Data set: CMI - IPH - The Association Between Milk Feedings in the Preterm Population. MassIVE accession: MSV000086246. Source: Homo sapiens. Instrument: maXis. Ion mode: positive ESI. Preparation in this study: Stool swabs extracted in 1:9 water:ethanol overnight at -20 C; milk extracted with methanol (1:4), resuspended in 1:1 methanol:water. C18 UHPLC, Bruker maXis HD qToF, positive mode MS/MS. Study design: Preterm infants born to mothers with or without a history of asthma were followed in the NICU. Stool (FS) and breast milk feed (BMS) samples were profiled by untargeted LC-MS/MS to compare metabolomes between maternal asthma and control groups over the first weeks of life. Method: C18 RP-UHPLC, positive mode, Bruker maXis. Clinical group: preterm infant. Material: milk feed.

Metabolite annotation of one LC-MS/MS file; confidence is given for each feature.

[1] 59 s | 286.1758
strong (>30%): 70.066 [C4H8N+] 127.086 [C6H11N2O+] 229.154 [C11H21N2O3+ (loss of C2H3NO)]
medium (5-30%): 155.080 [C7H11N2O2+] 116.070 [C5H10NO2+] 72.081 [C4H10N+] 143.117 183.149 [C10H19N2O+] 86.096 [C5H12N+] 71.069
weak (<5%): 128.089 132.101 [C6H14NO2+] 284.138 223.143 110.071 230.158 109.076 154.078 167.154
ID: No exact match. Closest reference: diprotin A, CCC(C)C(N)C(=O)N1CCCC1C(=O)NC(C(=O)O)C(C)CC ([M+H]+ 342.2387), shifted by -56.0626 (-C4H8). Ion C13H24N3O4+, neutral C13H23N3O4. The formula is firmer than the structure.

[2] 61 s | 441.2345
strong (>30%): 169.133 [C9H17N2O+] 244.128 [C10H18N3O4+] 227.102 [C10H15N2O4+] 197.128 [C10H17N2O2+] 230.113 [C9H16N3O4+] 147.076 [C5H11N2O3+]
medium (5-30%): 70.066 [C4H8N+] 116.071 [C5H10NO2+] 326.171 [C15H24N3O5+] 173.128 [C8H17N2O2+] 170.135 130.049 [C5H8NO3+] 201.123 [C9H17N2O3+] 213.087 [C9H13N2O4+] 213.122 [C10H17N2O3+] 86.097 [C5H12N+] 229.116 198.130 133.060 [C4H9N2O3+]
weak (<5%): 231.115 228.105 185.164 [C10H21N2O+] 327.172 245.132 209.093 181.097 245.113
ID: Likely formula C20H32N4O7 ([M+H]+, ion C20H33N4O7+).
Candidates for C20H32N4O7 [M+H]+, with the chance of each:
- 14% CC(C)C(NC(=O)C1CCCN1)C(=O)NC(CCC(=O)O)C(=O)N1CCCC1C(=O)O (in silico)
- 86% other

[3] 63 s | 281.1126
strong (>30%): 120.080 [C8H10N+]
medium (5-30%): 91.055 [C7H7+] 103.053 [C8H7+] 200.071 136.074 175.086 [C10H11N2O+] 130.065 [C9H8N+] 166.087 119.047 107.049 [C7H7O+] 88.041 146.059 118.065 121.083 127.085 70.065 123.080 144.079 137.077 116.071 188.071
weak (<5%): 147.092
ID: C13H16N2O5, [M+H]+: Asp-Phe or an isomer (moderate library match). NC(CC(=O)O)C(=O)NC(Cc1ccccc1)C(=O)O. (Organic acids and derivatives > Carboxylic acids and derivatives)

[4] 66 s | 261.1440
strong (>30%): 84.045 [C4H6NO+] 86.097 [C5H12N+]
medium (5-30%): 142.050 [C6H8NO3+] 198.111 [C10H16NO3+ (loss of CH5NO2)] 130.048 132.101 [C6H14NO2+] 169.085 152.106 [C9H14NO+] 170.117 [C9H16NO2+ (loss of C2H5NO3)] 102.055 244.117
weak (<5%): 85.048 104.053 156.065 199.117 87.100 70.066 120.080
ID: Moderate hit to gamma-Glutamylleucine, CC(C)CC(NC(=O)CCC(N)C(=O)O)C(=O)O; C11H20N2O5 as [M+H]+. The formula is firmer than the structure. (Carboxylic acids and derivatives)

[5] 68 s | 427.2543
strong (>30%): 217.118 [C9H17N2O4+] 314.171 [C14H24N3O5+] 244.129 [C10H18N3O4+] 183.149 [C10H19N2O+]
medium (5-30%): 147.076 [C5H11N2O3+] 229.154 [C11H21N2O3+] 116.070 [C5H10NO2+] 211.144 [C11H19N2O2+] 315.174 86.096 [C5H12N+] 195.113 [C10H15N2O2+] 70.066 216.102 [C13H14NO2+] 110.071 [C5H8N3+] 218.122 183.112 [C9H15N2O2+] 126.053 98.060 [C5H8NO+] 199.111 [C14H15O+] 130.048 173.126 199.073 198.085 155.093 [C6H11N4O+] 213.125 312.160 [C19H22NO3+] 201.126 [C14H17O+] 148.077 296.161 [C14H22N3O4+]
weak (<5%): 136.076 [C8H10NO+] 303.126 215.141 157.130 245.129 249.094 155.117 [C8H15N2O+]
ID: Likely formula C20H34N4O6 ([M+H]+, ion C20H35N4O6+). Likely class: Polypeptides.
Candidates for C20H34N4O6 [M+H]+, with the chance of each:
- 6% CCC(C)C(N)C(=O)N1CCCC1C(=O)N1CCCC1C(=O)NC(C(=O)O)C(C)O (in silico)
- 5% CC(C)CC(N)C(=O)N1CCCC1C(=O)N1CCCC1C(=O)NC(C(=O)O)C(C)O (in silico)
- 89% other

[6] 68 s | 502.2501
strong (>30%): 187.107 [C8H15N2O3+]
medium (5-30%): 116.071 [C5H10NO2+] 229.154 [C11H21N2O3+] 217.081 [C8H13N2O5+] 199.071 [C8H11N2O4+] 188.111 244.130 171.075 [C7H11N2O3+] 201.123 [C9H17N2O3+] 126.056 70.067 86.095 [C5H12N+] 189.085
weak (<5%): 200.072 147.075 87.100 298.141 130.049 203.103 143.080 273.114 169.063 215.140 500.284 189.115
ID: Likely formula C21H35N5O9 ([M+H]+, ion C21H36N5O9+).

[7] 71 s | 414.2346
strong (>30%): 244.129 [C10H18N3O4+] 147.076 [C5H11N2O3+]
medium (5-30%): 130.050 [C5H8NO3+] 143.117 [C7H15N2O+] 70.066 227.102 [C10H15N2O4+] 86.097 [C5H12N+] 196.060 [C9H10NO4+] 245.132 157.133 [C8H17N2O+] 116.070 [C5H10NO2+]
weak (<5%): 148.079 185.129 171.076
ID: Likely formula C18H31N5O6 ([M+H]+, ion C18H32N5O6+). Likely class: Polypeptides.
Candidates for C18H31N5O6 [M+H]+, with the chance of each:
- 6% CC(C)CC(NC(=O)CN)C(=O)N1CCCC1C(=O)NC(CCC(N)=O)C(=O)O (in silico)
- 5% CCC(C)C(NC(=O)CN)C(=O)N1CCCC1C(=O)NC(CCC(N)=O)C(=O)O (in silico)
- 89% other

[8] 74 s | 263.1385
strong (>30%): 70.066 [C4H8N+] 84.044 [C4H6NO+]
medium (5-30%): 86.096 [C5H12N+] 120.081 [C8H10N+] 142.048 130.049 [C5H8NO3+] 123.080 [C8H11O+] 198.113 [C10H16NO3+ (loss of C4H3N)] 84.081 [C5H10N+] 110.070 102.054 130.087 152.108 235.119 122.072 261.132 146.058 156.075 133.033
ID: Composition C14H19N2O3+; not identified further. Likely class: Carboxylic acids and derivatives.
